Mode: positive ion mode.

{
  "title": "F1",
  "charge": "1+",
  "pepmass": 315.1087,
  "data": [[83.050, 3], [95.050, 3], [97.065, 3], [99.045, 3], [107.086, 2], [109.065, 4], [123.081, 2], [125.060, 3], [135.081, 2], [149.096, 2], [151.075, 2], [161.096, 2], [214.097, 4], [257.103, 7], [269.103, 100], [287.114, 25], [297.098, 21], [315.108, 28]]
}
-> C15H15N4O4+; most likely C15H14N4O4 as [M+H]+. No structure assigned. Estimated probability 0.98. Eluted at 5.0 min.
Annotated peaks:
- 257.103 C13H13N4O2+ (C2H2O2 lost)
- 269.103 C14H13N4O2+ (CH2O2 lost)
- 287.114 C14H15N4O3+ (CO lost)
- 297.098 C15H13N4O3+ (H2O lost)
- 315.108 precursor
Candidates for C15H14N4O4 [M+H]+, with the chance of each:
- Cc1cc2nc3c(=O)n(CC(=O)O)c(=O)nc-3n(C)c2cc1C, p=12%
- Cn1c(=O)n(CC(=O)O)c(=O)c2c1ncn2Cc1ccccc1 (in silico), p=7%
- Cn1c(-c2ccccc2)nc2c1c(=O)n(CC(=O)O)c(=O)n2C (in silico), p=4%
- not listed, p=77%

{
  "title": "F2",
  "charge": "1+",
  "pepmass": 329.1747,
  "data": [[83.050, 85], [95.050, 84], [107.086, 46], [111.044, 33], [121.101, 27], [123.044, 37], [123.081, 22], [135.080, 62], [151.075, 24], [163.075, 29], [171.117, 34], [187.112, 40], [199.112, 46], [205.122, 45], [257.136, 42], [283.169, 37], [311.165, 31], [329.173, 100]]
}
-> No confident match or formula. Eluted at 4.9 min.

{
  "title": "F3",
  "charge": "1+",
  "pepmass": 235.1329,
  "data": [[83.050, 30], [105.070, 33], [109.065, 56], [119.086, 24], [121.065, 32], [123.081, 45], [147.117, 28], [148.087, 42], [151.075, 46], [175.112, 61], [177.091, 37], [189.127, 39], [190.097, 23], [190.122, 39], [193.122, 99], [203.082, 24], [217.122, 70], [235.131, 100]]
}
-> Unknown. Eluted at 5.0 min.

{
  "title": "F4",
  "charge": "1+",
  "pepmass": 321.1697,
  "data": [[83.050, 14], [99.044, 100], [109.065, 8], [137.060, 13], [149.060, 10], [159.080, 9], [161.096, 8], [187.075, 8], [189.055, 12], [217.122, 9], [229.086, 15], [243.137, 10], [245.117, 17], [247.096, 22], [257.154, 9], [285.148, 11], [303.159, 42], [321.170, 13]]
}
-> The ion is C18H25O5+. May be an in-source fragment. Estimated probability 1.00. Eluted at 5.0 min.
Annotated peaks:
- 83.050 C5H7O+
- 99.044 C5H7O2+
- 109.065 C7H9O+
- 137.060 C8H9O2+
- 149.060 C9H9O2+
- 159.080 C11H11O+
- 161.096 C11H13O+
- 187.075 C12H11O2+
- 189.055 C11H9O3+
- 217.122 C14H17O2+
- 243.137 C16H19O2+ (C2H6O3 lost)
- 245.117 C15H17O3+ (C3H8O2 lost)
- 247.096 C14H15O4+ (C4H10O lost)
- 257.154 C17H21O2+ (CH2O2 + H2O lost)
- 285.148 C18H21O3+ (2 H2O lost)
- 303.159 C18H23O4+ (H2O lost)
- 321.170 precursor

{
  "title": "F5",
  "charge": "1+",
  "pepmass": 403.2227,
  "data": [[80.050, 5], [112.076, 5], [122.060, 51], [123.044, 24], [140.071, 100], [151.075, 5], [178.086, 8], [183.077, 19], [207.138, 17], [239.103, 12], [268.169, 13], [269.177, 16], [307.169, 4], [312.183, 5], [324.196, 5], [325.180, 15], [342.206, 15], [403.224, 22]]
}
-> Ion formula probably C22H31N2O5+. Estimated probability 0.82. Eluted at 4.8 min.
Annotated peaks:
- 80.050 C5H6N+
- 112.076 C6H10NO+
- 122.060 C7H8NO+
- 123.044 C7H7O2+
- 140.071 C7H10NO2+
- 151.075 C9H11O2+
- 178.086 C10H12NO2+
- 183.077 C8H11N2O3+
- 207.138 C13H19O2+
- 239.103 C11H15N2O4+
- 268.169 C18H22NO+
- 269.177 C18H23NO+•
- 307.169 C21H23O2+ (CH8N2O3 lost)
- 324.196 C21H26NO2+ (CH5NO3 lost)
- 325.180 C21H25O3+ (CH6N2O2 lost)
- 342.206 C21H28NO3+ (CH3NO2 lost)
- 403.224 precursor

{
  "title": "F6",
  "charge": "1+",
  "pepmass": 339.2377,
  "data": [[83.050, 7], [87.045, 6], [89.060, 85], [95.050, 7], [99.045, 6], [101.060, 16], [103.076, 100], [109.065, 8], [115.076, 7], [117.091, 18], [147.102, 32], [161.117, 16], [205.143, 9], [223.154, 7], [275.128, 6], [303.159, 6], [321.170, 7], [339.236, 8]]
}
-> C16H35O7+; most likely C16H34O7 as [M+H]+. No structure assigned. Estimated probability 0.95. Eluted at 5.0 min.
Annotated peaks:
- 83.050 C5H7O+
- 87.045 C4H7O2+
- 89.060 C4H9O2+
- 95.050 C6H7O+
- 99.045 C5H7O2+
- 101.060 C5H9O2+
- 103.076 C5H11O2+
- 109.065 C7H9O+
- 115.076 C6H11O2+
- 117.091 C6H13O2+
- 147.102 C7H15O3+
- 161.117 C8H17O3+
- 205.143 C10H21O4+
- 223.154 C10H23O5+
- 339.236 precursor

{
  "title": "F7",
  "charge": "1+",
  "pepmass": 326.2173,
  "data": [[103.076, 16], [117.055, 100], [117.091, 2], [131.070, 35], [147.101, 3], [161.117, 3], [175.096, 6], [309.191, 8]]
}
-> C14H32NO7+; most likely C14H28O7 as [M+NH4]+. No structure assigned. Estimated probability 0.98. Eluted at 5.0 min.
Annotated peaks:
- 103.076 C5H11O2+
- 117.055 C5H9O3+
- 131.070 C6H11O3+
- 175.096 C8H15O4+
- 309.191 C14H29O7+ (NH3 lost)

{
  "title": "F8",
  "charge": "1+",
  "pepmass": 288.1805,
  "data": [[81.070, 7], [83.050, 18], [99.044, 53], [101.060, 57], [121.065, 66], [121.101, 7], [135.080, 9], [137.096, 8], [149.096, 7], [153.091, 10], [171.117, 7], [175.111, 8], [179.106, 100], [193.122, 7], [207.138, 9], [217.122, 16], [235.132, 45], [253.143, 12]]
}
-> C14H26NO5+; most likely C14H22O5 as [M+NH4]+. No structure assigned. Estimated probability 0.99. Eluted at 4.9 min.
Annotated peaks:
- 81.070 C6H9+
- 83.050 C5H7O+
- 99.044 C5H7O2+
- 101.060 C5H9O2+
- 121.065 C8H9O+
- 137.096 C9H13O+
- 153.091 C9H13O2+
- 171.117 C13H15+
- 175.111 C12H15O+
- 179.106 C11H15O2+
- 193.122 C12H17O2+ (C2H9NO3 lost)
- 207.138 C13H19O2+ (CH7NO3 lost)
- 217.122 C14H17O2+ (H9NO3 lost)
- 235.132 C14H19O3+ (2 H2O + NH3 lost)
- 253.143 C14H21O4+ (H2O + NH3 lost)

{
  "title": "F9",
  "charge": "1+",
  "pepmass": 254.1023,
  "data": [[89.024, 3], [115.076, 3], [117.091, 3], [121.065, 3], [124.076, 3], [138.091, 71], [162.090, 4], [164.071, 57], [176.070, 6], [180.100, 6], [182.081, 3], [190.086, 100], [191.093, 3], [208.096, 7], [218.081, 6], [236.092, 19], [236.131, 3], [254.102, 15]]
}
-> C12H16NO5+; most likely C12H15NO5 as [M+H]+. No structure assigned. Estimated probability 0.86. Eluted at 5.0 min.
Annotated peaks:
- 138.091 C8H12NO+
- 164.071 C9H10NO2+ (C3H6O3 lost)
- 176.070 C10H10NO2+ (C2H6O3 lost)
- 190.086 C11H12NO2+ (CH2O2 + H2O lost)
- 208.096 C11H14NO3+ (CH2O2 lost)
- 218.081 C12H12NO3+ (2 H2O lost)
- 236.092 C12H14NO4+ (H2O lost)
- 254.102 precursor

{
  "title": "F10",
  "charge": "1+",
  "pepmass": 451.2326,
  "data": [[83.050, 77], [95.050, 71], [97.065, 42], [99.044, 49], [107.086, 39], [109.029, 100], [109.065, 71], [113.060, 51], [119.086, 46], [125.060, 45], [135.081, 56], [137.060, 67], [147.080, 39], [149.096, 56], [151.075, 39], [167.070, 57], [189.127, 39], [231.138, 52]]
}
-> The ion is C24H35O8+. Estimated probability 0.98. Eluted at 4.9 min.
Annotated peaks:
- 83.050 C5H7O+
- 95.050 C6H7O+
- 97.065 C6H9O+
- 99.044 C5H7O2+
- 107.086 C8H11+
- 109.029 C6H5O2+
- 109.065 C7H9O+
- 113.060 C6H9O2+
- 119.086 C9H11+
- 125.060 C7H9O2+
- 137.060 C8H9O2+
- 147.080 C10H11O+
- 151.075 C9H11O2+
- 167.070 C9H11O3+
- 189.127 C13H17O+
- 231.138 C15H19O2+

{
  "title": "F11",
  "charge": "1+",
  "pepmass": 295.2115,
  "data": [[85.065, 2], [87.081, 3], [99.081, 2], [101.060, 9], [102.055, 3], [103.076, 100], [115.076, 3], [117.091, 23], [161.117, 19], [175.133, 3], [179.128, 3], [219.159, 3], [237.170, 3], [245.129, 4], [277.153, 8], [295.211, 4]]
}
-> C14H31O6+; most likely C14H30O6 as [M+H]+. No structure assigned. Estimated probability 0.97. Eluted at 4.9 min.
Annotated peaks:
- 101.060 C5H9O2+
- 103.076 C5H11O2+
- 117.091 C6H13O2+
- 161.117 C8H17O3+
- 295.211 precursor
Candidates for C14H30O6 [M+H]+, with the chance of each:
- CC(O)COC(C)COC(C)COC(C)COCCO (in silico), p=14%
- CC(O)COCC(C)OCCOC(C)COCC(C)O, p=3%
- not listed, p=83%

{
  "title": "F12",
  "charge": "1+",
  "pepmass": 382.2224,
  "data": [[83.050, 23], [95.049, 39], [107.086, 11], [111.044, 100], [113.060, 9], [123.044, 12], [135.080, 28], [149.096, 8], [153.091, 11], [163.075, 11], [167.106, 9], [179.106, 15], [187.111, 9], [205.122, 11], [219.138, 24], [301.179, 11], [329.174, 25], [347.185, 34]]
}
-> C20H32NO6+; most likely C20H28O6 as [M+NH4]+. No structure assigned. Estimated probability 0.99. Eluted at 4.9 min.
Annotated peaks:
- 83.050 C5H7O+
- 95.049 C6H7O+
- 107.086 C8H11+
- 111.044 C6H7O2+
- 113.060 C6H9O2+
- 123.044 C7H7O2+
- 153.091 C9H13O2+
- 163.075 C10H11O2+
- 167.106 C10H15O2+
- 179.106 C11H15O2+
- 187.111 C13H15O+
- 205.122 C13H17O2+
- 219.138 C14H19O2+
- 329.174 C20H25O4+ (2 H2O + NH3 lost)
- 347.185 C20H27O5+ (H2O + NH3 lost)

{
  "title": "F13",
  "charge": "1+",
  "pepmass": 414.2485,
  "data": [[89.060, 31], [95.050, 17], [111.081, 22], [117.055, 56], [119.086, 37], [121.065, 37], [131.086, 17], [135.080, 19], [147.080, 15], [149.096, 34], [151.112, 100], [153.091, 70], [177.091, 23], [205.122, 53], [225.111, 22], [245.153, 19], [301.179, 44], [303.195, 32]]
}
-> C21H36NO7+; most likely C21H32O7 as [M+NH4]+. No structure assigned. Estimated probability 0.98. Eluted at 5.0 min.
Annotated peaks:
- 89.060 C4H9O2+
- 95.050 C6H7O+
- 111.081 C7H11O+
- 117.055 C5H9O3+
- 119.086 C9H11+
- 121.065 C8H9O+
- 131.086 C10H11+
- 147.080 C10H11O+
- 151.112 C10H15O+
- 153.091 C9H13O2+
- 177.091 C11H13O2+
- 205.122 C13H17O2+
- 225.111 C12H17O4+
- 301.179 C19H25O3+

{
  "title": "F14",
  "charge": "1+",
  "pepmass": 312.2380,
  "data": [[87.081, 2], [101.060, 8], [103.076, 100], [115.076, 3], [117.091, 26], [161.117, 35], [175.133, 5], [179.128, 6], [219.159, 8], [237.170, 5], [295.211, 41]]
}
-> C14H34NO6+; most likely C14H30O6 as [M+NH4]+. No structure assigned. Estimated probability 0.99. Eluted at 4.9 min.
Annotated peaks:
- 101.060 C5H9O2+
- 103.076 C5H11O2+
- 117.091 C6H13O2+
- 161.117 C8H17O3+
- 179.128 C8H19O4+
- 219.159 C11H23O4+ (C3H11NO2 lost)
- 237.170 C11H25O5+ (C3H9NO lost)
- 295.211 C14H31O6+ (NH3 lost)
Candidates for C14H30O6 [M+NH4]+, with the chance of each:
- OCCCOCCCOCCCOCCOCCCO (in silico), p=10%
- OCCCOCCCOCCCOCCCOCCO (in silico), p=3%
- not listed, p=87%

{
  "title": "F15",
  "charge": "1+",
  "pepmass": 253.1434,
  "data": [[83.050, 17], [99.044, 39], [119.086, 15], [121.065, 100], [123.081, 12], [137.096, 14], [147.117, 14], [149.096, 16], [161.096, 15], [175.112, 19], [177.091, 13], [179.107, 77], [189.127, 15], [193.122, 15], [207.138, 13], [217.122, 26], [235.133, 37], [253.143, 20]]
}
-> Level 3: related to the [M+H-H2O]+ ion of artemisinin, CC1CCC2C(C)C(=O)OC3OC4(C)CCC1C32OO4, with -C (-12.0000 Da). That gives C14H21O4+. The formula is firmer than the structure. Eluted at 5.0 min.
Annotated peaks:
- 83.050 C5H7O+
- 99.044 C5H7O2+
- 119.086 C9H11+
- 121.065 C8H9O+
- 137.096 C9H13O+
- 147.117 C11H15+
- 161.096 C11H13O+ (C3H8O3 lost)
- 175.112 C12H15O+ (C2H6O3 lost)
- 177.091 C11H13O2+ (C3H8O2 lost)
- 179.107 C11H15O2+ (C3H6O2 lost)
- 189.127 C13H17O+ (CH2O2 + H2O lost)
- 193.122 C12H17O2+ (C2H4O2 lost)
- 207.138 C13H19O2+ (CH2O2 lost)
- 217.122 C14H17O2+ (2 H2O lost)
- 235.133 C14H19O3+ (H2O lost)
- 253.143 precursor

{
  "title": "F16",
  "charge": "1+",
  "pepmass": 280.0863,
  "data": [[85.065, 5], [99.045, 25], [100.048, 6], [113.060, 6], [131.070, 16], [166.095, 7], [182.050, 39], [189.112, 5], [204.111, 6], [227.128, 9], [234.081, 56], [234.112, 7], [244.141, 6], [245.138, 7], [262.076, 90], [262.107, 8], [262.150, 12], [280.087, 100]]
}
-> C11H14N5O2S+; most likely C11H13N5O2S as [M+H]+. No structure assigned. Likely class: Imidazopyrimidines. Estimated probability 0.90. Eluted at 5.0 min.
Annotated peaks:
- 85.065 C5H9O+
- 99.045 C5H7O2+
- 113.060 C6H9O2+
- 182.050 C6H8N5S+ (C5H6O2 lost)
- 234.081 C10H12N5S+ (CH2O2 lost)
- 262.076 C11H12N5OS+ (H2O lost)
- 280.087 precursor
Candidates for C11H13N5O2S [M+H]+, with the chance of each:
- CSc1nc(NCC=C(C)C(=O)O)c2[nH]cnc2n1 (in silico), p=22%
- not listed, p=78%

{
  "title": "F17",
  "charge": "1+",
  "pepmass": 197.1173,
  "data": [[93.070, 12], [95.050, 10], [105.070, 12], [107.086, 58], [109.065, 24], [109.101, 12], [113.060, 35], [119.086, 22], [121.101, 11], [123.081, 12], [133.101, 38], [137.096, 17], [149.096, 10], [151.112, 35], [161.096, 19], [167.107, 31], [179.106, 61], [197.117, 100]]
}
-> The ion is C11H17O3+. Estimated probability 1.00. Eluted at 4.8 min.
Annotated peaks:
- 93.070 C7H9+
- 95.050 C6H7O+
- 105.070 C8H9+ (C3H8O3 lost)
- 107.086 C8H11+ (C3H6O3 lost)
- 109.065 C7H9O+ (C4H8O2 lost)
- 109.101 C8H13+ (C3H4O3 lost)
- 113.060 C6H9O2+ (C5H8O lost)
- 119.086 C9H11+ (C2H6O3 lost)
- 137.096 C9H13O+ (C2H4O2 lost)
- 151.112 C10H15O+ (CH2O2 lost)
- 161.096 C11H13O+ (2 H2O lost)
- 167.107 C10H15O2+ (CH2O lost)
- 179.106 C11H15O2+ (H2O lost)
- 197.117 precursor

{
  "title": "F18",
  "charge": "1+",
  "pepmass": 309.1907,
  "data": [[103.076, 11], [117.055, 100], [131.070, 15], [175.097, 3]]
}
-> C14H29O7+; most likely C14H28O7 as [M+H]+. No structure assigned. Estimated probability 0.95. Eluted at 5.0 min.
Annotated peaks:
- 103.076 C5H11O2+
- 117.055 C5H9O3+
- 131.070 C6H11O3+

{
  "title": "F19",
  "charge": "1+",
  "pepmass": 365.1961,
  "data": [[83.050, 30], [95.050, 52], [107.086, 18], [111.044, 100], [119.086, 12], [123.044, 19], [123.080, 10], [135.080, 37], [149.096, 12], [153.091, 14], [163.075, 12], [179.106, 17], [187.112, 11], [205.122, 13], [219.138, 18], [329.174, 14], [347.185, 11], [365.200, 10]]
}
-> C20H29O6+; most likely C20H28O6 as [M+H]+. No structure assigned. Estimated probability 0.85. Eluted at 4.9 min.
Annotated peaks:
- 83.050 C5H7O+
- 95.050 C6H7O+
- 107.086 C8H11+
- 111.044 C6H7O2+
- 119.086 C9H11+
- 123.044 C7H7O2+
- 153.091 C9H13O2+
- 163.075 C10H11O2+
- 179.106 C11H15O2+
- 187.112 C13H15O+
- 205.122 C13H17O2+
- 219.138 C14H19O2+
- 329.174 C20H25O4+ (2 H2O lost)
- 347.185 C20H27O5+ (H2O lost)
- 365.200 precursor

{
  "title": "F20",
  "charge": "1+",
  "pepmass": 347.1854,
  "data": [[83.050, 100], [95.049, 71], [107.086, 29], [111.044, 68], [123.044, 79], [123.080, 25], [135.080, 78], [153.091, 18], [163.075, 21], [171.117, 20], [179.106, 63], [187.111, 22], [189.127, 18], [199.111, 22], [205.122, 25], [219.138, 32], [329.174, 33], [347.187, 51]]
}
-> The ion is C20H27O5+. Estimated probability 1.00. Eluted at 4.9 min.
Annotated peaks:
- 83.050 C5H7O+
- 95.049 C6H7O+
- 107.086 C8H11+
- 111.044 C6H7O2+
- 123.044 C7H7O2+
- 153.091 C9H13O2+
- 163.075 C10H11O2+
- 171.117 C13H15+
- 179.106 C11H15O2+
- 187.111 C13H15O+
- 189.127 C13H17O+
- 199.111 C14H15O+
- 205.122 C13H17O2+
- 219.138 C14H19O2+
- 347.187 precursor

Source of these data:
Source given for the study: Bacillariophyta
Instrument: Q Exactive
Preparation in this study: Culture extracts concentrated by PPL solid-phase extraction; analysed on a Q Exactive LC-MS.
Extract: PPL solid-phase extraction
Title: Non-targeted metabolomics of diatom culture extracts
MassIVE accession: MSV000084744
